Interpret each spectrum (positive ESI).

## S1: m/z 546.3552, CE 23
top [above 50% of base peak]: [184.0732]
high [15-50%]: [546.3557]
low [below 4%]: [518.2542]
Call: Lipid: LPC 20:3 (C28H52NO7P, [M+H]+). Retention time: 282 s.
Peaks: 184.0732 = C5H15NO4P+; 546.3557 = C28H53NO7P+ (precursor)

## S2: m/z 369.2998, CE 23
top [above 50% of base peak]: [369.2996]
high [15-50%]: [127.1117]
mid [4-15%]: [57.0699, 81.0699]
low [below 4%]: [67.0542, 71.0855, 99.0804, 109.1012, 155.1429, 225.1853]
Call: Ion formula C22H41O4+; adduct and structure open. Likely class: Fatty Acyls. Estimated probability 1.00. Retention time: 306 s.
Peaks: 57.0699 = C4H9+; 71.0855 = C5H11+; 81.0699 = C6H9+; 99.0804 = C6H11O+; 109.1012 = C8H13+; 127.1117 = C8H15O+; 155.1429 = C10H19O+; 225.1853 = C14H25O2+ (C8H16O2 lost); 369.2996 = C22H41O4+ (precursor)

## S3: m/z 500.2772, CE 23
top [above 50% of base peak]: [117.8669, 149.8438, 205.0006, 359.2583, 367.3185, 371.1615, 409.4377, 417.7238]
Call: LPE 20:5, C25H42NO7P, [M+H]+; lysophosphatidylethanolamine by its class-specific fragments. Retention time: 235 s.
Peaks: 359.2583 = C23H35O3+ (C2H8NO4P lost); 371.1615 = C18H28O6P+ (C7H15NO lost)

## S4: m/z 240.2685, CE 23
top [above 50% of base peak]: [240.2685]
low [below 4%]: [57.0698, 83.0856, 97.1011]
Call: Ion formula C16H34N+; adduct and structure open. Estimated probability 0.99. Retention time: 345 s.
Peaks: 57.0698 = C4H9+ (C12H25N lost); 83.0856 = C6H11+ (C10H23N lost); 97.1011 = C7H13+ (C9H21N lost); 240.2685 = C16H34N+ (precursor)

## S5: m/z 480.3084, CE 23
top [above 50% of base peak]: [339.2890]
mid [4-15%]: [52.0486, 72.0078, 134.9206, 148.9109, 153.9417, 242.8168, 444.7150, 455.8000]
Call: Lipid: LPE 18:1 (C23H46NO7P, [M+H]+). Retention time: 281 s.
Peaks: 72.0078 = C2H2NO2+; 339.2890 = C21H39O3+ (C2H8NO4P lost)

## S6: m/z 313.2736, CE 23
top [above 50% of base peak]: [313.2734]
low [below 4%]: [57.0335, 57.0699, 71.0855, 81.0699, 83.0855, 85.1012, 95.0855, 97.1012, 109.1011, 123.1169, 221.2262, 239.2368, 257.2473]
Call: [M+H-H2O]+ of MG 16:0, C19H38O4. Estimated probability 0.90. Retention time: 307 s.
Peaks: 57.0335 = C3H5O+; 57.0699 = C4H9+; 71.0855 = C5H11+; 81.0699 = C6H9+; 83.0855 = C6H11+; 85.1012 = C6H13+; 95.0855 = C7H11+; 97.1012 = C7H13+; 109.1011 = C8H13+; 123.1169 = C9H15+ (C10H22O3 lost); 221.2262 = C16H29+ (C3H8O3 lost); 239.2368 = C16H31O+ (C3H6O2 lost); 257.2473 = C16H33O2+ (C3H4O lost); 313.2734 = C19H37O3+ (precursor)

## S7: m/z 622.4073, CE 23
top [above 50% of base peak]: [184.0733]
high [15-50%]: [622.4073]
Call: Ion formula C31H61NO9P+; adduct and structure open. Likely class: Glycerophospholipids. Estimated probability 0.97. Retention time: 303 s.
Peaks: 184.0733 = C5H15NO4P+; 622.4073 = C31H61NO9P+ (precursor)

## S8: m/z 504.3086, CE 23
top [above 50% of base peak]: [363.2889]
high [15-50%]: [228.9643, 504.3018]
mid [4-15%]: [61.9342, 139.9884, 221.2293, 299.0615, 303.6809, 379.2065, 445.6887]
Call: [M+H]+ of LPE 20:3, C25H46NO7P (rule-based lipid annotation). The chain is known only by its carbons and double bonds. Retention time: 278 s.
Peaks: 363.2889 = C23H39O3+ (C2H8NO4P lost)

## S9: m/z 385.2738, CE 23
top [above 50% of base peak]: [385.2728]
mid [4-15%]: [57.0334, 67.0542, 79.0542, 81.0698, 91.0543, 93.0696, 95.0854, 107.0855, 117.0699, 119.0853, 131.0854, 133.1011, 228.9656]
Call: Ion formula C25H37O3+; adduct and structure open. Estimated probability 0.99. Retention time: 250 s.
Peaks: 57.0334 = C3H5O+; 67.0542 = C5H7+; 79.0542 = C6H7+; 81.0698 = C6H9+; 91.0543 = C7H7+; 93.0696 = C7H9+; 95.0854 = C7H11+; 107.0855 = C8H11+; 117.0699 = C9H9+; 119.0853 = C9H11+; 131.0854 = C10H11+; 133.1011 = C10H13+; 385.2728 = C25H37O3+ (precursor)

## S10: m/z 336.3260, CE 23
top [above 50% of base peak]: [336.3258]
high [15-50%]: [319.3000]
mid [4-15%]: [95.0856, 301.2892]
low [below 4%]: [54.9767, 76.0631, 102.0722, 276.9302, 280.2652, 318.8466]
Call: Ion formula C22H42NO+; adduct and structure open. Estimated probability 0.99. Retention time: 347 s.
Peaks: 95.0856 = C7H11+; 301.2892 = C22H37+ (H2O + NH3 lost); 319.3000 = C22H39O+ (NH3 lost); 336.3258 = C22H42NO+ (precursor)

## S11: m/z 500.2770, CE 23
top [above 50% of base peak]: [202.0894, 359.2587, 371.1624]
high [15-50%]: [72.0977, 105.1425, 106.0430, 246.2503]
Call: LPE 20:5, C25H42NO7P, [M+H]+; lysophosphatidylethanolamine by its class-specific fragments. Retention time: 212 s.
Peaks: 359.2587 = C23H35O3+ (C2H8NO4P lost); 371.1624 = C18H28O6P+ (C7H15NO lost)

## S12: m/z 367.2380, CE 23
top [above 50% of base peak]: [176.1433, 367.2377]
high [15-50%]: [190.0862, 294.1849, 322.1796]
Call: Best structure, with high confidence: 2-Benzyl-2-dimethylamino-1-(4-morpholinophenyl)-1-butanone, CCC(Cc1ccccc1)(C(=O)c1ccc(N2CCOCC2)cc1)N(C)C (C23H30N2O2, [M+H]+). Likely class: Oxazinanes. Estimated probability 0.93. Retention time: 147 s.
Candidates for C23H30N2O2 [M+H]+, with the chance of each: 2-Benzyl-2-dimethylamino-1-(4-morpholinophenyl)-1-butanone, CCC(Cc1ccccc1)(C(=O)c1ccc(N2CCOCC2)cc1)N(C)C 0.93; other 0.07
Peaks: 176.1433 = C12H18N+ (*C(CC)(Cc1ccccc1)N(C)C); 190.0862 = C11H12NO2+ (*C(=O)c1ccc(N2CCOCC2)cc1); 294.1849 = C20H24NO+ (C3H7NO lost); 322.1796 = C21H24NO2+ (C2H7N lost); 367.2377 = C23H31N2O2+ (precursor)

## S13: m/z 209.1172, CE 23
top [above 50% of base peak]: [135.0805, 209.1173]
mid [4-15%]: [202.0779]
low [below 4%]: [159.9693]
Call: Ion formula C12H17O3+; adduct and structure open. Estimated probability 0.93. Retention time: 15 s.
Candidates for C12H16O3 [M+H]+, with the chance of each: ethyl 2-(4-methoxyphenyl)propanoate, CCOC(=O)C(C)c1ccc(OC)cc1 0.11; other 0.89
Peaks: 135.0805 = C9H11O+ (C3H6O2 lost); 209.1173 = C12H17O3+ (precursor)

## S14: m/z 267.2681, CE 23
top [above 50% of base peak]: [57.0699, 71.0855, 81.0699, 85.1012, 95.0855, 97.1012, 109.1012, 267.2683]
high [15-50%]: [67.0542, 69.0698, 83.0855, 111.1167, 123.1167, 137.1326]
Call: Ion formula C18H35O+; adduct and structure open. Likely class: Fatty Acyls. Estimated probability 1.00. Retention time: 337 s.
Peaks: 57.0699 = C4H9+; 67.0542 = C5H7+; 69.0698 = C5H9+ (C13H26O lost); 71.0855 = C5H11+ (C13H24O lost); 81.0699 = C6H9+ (C12H26O lost); 83.0855 = C6H11+ (C12H24O lost); 85.1012 = C6H13+ (C12H22O lost); 95.0855 = C7H11+ (C11H24O lost); 97.1012 = C7H13+ (C11H22O lost); 109.1012 = C8H13+ (C10H22O lost); 111.1167 = C8H15+ (C10H20O lost); 123.1167 = C9H15+ (C9H20O lost); 137.1326 = C10H17+ (C8H18O lost); 267.2683 = C18H35O+ (precursor)

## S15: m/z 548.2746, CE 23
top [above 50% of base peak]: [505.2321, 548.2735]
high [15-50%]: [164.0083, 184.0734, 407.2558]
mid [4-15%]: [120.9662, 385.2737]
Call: Ion formula C27H44NNaO7P+; adduct and structure open. Likely class: Glycerophospholipids. Estimated probability 0.98. Retention time: 255 s.
Peaks: 164.0083 = C2H8NNaO4P+; 385.2737 = C25H37O3+ (C2H7NNaO4P lost); 505.2321 = C25H39NaO7P+ (C2H5N lost); 548.2735 = C27H44NNaO7P+ (precursor)

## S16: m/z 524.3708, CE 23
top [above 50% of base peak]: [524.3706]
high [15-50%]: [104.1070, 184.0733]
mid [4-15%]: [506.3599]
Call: Level 3: LPC 18:0 | C26H54NO7P | [M+H]+. Retention time: 305 s.
Peaks: 104.1070 = C5H14NO+; 184.0733 = C5H15NO4P+; 506.3599 = C26H53NO6P+ (H2O lost); 524.3706 = C26H55NO7P+ (precursor)

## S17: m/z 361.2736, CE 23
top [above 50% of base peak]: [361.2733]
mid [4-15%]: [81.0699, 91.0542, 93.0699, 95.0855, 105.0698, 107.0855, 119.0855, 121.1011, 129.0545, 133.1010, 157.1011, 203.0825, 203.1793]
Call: Ion formula C23H37O3+; adduct and structure open. Estimated probability 0.99. Retention time: 260 s.
Peaks: 81.0699 = C6H9+; 91.0542 = C7H7+; 93.0699 = C7H9+; 95.0855 = C7H11+; 105.0698 = C8H9+; 107.0855 = C8H11+; 119.0855 = C9H11+; 121.1011 = C9H13+; 129.0545 = C6H9O3+; 133.1010 = C10H13+; 157.1011 = C12H13+; 203.1793 = C15H23+ (C8H14O3 lost); 361.2733 = C23H37O3+ (precursor)

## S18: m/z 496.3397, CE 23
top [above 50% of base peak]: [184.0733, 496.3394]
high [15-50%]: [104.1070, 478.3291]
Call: LPC 16:0, C24H50NO7P, [M+H]+; lysophosphatidylcholine by its class-specific fragments. Retention time: 278 s.
Peaks: 104.1070 = C5H14NO+; 184.0733 = C5H15NO4P+; 478.3291 = C24H49NO6P+ (H2O lost); 496.3394 = C24H51NO7P+ (precursor)

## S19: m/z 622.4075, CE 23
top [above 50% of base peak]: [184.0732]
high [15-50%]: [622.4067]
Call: Ion formula C31H61NO9P+; adduct and structure open. Likely class: Glycerophospholipids. Estimated probability 0.97. Retention time: 282 s.
Peaks: 184.0732 = C5H15NO4P+; 622.4067 = C31H61NO9P+ (precursor)

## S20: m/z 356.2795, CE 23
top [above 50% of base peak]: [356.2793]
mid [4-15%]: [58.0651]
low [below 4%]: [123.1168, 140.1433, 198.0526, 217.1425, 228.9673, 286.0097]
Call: C20H38NO4+; most likely C20H37NO4 as [M+H]+. No structure assigned. Likely class: Fatty Acyls. Estimated probability 0.91. Retention time: 105 s.
Peaks: 58.0651 = C3H8N+; 123.1168 = C9H15+; 140.1433 = C9H18N+; 217.1425 = C11H21O4+ (C9H17N lost); 356.2793 = C20H38NO4+ (precursor)

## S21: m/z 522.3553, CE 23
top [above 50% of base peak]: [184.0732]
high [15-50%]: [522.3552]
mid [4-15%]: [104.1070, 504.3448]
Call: Ion formula C26H53NO7P+; adduct and structure open. Likely class: Glycerophospholipids. Estimated probability 1.00. Retention time: 280 s.
Peaks: 104.1070 = C5H14NO+; 184.0732 = C5H15NO4P+; 504.3448 = C26H51NO6P+ (H2O lost); 522.3552 = C26H53NO7P+ (precursor)

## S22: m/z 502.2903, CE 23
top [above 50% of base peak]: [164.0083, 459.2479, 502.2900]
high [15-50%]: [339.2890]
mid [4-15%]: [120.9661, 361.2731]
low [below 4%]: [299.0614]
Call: C23H46NO7P, [M+Na]+: LPE 18:1 or an isomer (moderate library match). (lysophosphatidylethanolamine). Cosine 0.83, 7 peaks. Retention time: 278 s.
Peaks: 164.0083 = C2H8NNaO4P+; 339.2890 = C21H39O3+ (C2H7NNaO4P lost); 459.2479 = C21H41NaO7P+ (C2H5N lost); 502.2900 = C23H46NNaO7P+ (precursor)

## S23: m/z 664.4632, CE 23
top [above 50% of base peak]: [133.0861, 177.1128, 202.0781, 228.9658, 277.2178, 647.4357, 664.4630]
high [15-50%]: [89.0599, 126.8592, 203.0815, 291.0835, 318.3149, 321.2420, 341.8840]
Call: Ion formula C34H66NO11+; adduct and structure open. Likely class: Benzene and substituted derivatives. Estimated probability 0.95. Retention time: 187 s.
Peaks: 89.0599 = C4H9O2+; 133.0861 = C6H13O3+; 177.1128 = C8H17O4+; 202.0781 = C16H10+•; 318.3149 = C22H40N+; 321.2420 = C20H33O3+; 647.4357 = C34H63O11+ (NH3 lost); 664.4630 = C34H66NO11+ (precursor)

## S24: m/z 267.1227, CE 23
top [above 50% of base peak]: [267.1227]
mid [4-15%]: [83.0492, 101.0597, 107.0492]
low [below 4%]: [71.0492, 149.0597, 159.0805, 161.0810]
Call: Ion formula C14H19O5+; adduct and structure open. Estimated probability 0.99. Retention time: 117 s.
Peaks: 71.0492 = C4H7O+ (C10H12O4 lost); 83.0492 = C5H7O+ (C9H12O4 lost); 101.0597 = C5H9O2+ (C9H10O3 lost); 107.0492 = C7H7O+ (C7H12O4 lost); 149.0597 = C9H9O2+ (C5H10O3 lost); 159.0805 = C11H11O+ (C3H8O4 lost); 161.0810 = C7H13O4+ (C7H6O lost); 267.1227 = C14H19O5+ (precursor)

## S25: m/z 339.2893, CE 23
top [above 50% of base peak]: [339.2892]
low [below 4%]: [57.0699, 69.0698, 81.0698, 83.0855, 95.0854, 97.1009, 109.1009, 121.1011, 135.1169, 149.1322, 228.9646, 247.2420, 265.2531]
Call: Ion formula C21H39O3+; adduct and structure open. Likely class: Glycerolipids. May be an in-source fragment. Estimated probability 0.99. Retention time: 273 s.
Peaks: 57.0699 = C4H9+; 69.0698 = C5H9+; 81.0698 = C6H9+; 83.0855 = C6H11+; 95.0854 = C7H11+; 97.1009 = C7H13+; 109.1009 = C8H13+; 121.1011 = C9H13+; 135.1169 = C10H15+; 149.1322 = C11H17+ (C10H22O3 lost); 247.2420 = C18H31+ (C3H8O3 lost); 265.2531 = C18H33O+ (C3H6O2 lost); 339.2892 = C21H39O3+ (precursor)

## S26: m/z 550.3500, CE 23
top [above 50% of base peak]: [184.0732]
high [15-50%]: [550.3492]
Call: Ion formula C27H53NO8P+; adduct and structure open. Likely class: Glycerophospholipids. Estimated probability 0.95. Retention time: 281 s.
Candidates, with the chance of each: CCCCCCCCC=CCCCCCCCC(=O)OCC(COP(=O)(O)OCC[N+](C)(C)C)OC=O as [M+H]+ 0.10; CCCCCCCCC=CCCCCCCCC(=O)OC(COC=O)COP(=O)(O)OCC[N+](C)(C)C as [M]+ 0.07; other 0.83
Peaks: 184.0732 = C5H15NO4P+; 550.3492 = C27H53NO8P+ (precursor)

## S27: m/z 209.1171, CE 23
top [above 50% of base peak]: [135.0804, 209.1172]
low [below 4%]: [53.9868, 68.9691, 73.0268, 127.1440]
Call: Ion formula C12H17O3+; adduct and structure open. Estimated probability 0.95. Retention time: 37 s.
Peaks: 135.0804 = C9H11O+ (C3H6O2 lost); 209.1172 = C12H17O3+ (precursor)

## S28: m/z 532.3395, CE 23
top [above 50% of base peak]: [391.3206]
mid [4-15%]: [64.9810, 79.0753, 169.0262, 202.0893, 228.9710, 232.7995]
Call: Fragments are those of a lysophosphatidylethanolamine. Mass fits LPE 22:3, C27H50NO7P, as [M+H]+. Retention time: 301 s.
Peaks: 169.0262 = C4H10O5P+; 391.3206 = C25H43O3+ (C2H8NO4P lost)

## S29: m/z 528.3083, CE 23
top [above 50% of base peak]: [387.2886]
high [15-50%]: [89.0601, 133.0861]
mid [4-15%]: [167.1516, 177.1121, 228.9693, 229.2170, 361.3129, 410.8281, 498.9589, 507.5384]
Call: Lipid: LPE 22:5 (C27H46NO7P, [M+H]+). Retention time: 268 s.
Peaks: 229.2170 = C14H29O2+; 387.2886 = C25H39O3+ (C2H8NO4P lost)

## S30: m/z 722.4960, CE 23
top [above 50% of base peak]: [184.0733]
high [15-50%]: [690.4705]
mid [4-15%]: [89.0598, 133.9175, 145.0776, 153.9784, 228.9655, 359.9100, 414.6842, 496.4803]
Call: Ion formula C37H73NO10P+; adduct and structure open. Likely class: Glycerophospholipids. Estimated probability 0.98. Retention time: 324 s.
Peaks: 184.0733 = C5H15NO4P+; 690.4705 = C36H69NO9P+ (CH4O lost)

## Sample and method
Sample origin: Homo sapiens
Acquired on: Thermo Orbitrap Exploris 240
Study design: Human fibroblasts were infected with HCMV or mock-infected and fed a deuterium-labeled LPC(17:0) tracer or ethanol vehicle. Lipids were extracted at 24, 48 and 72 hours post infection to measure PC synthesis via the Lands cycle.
This injection: strain: HFF-hTERT fibroblasts; material: cultured fibroblast cells; time: 24 hours post infection; treatment: HCMV infection (TB40/E-GFP); sample source: Primary human fibroblast cells (HFF)
Title: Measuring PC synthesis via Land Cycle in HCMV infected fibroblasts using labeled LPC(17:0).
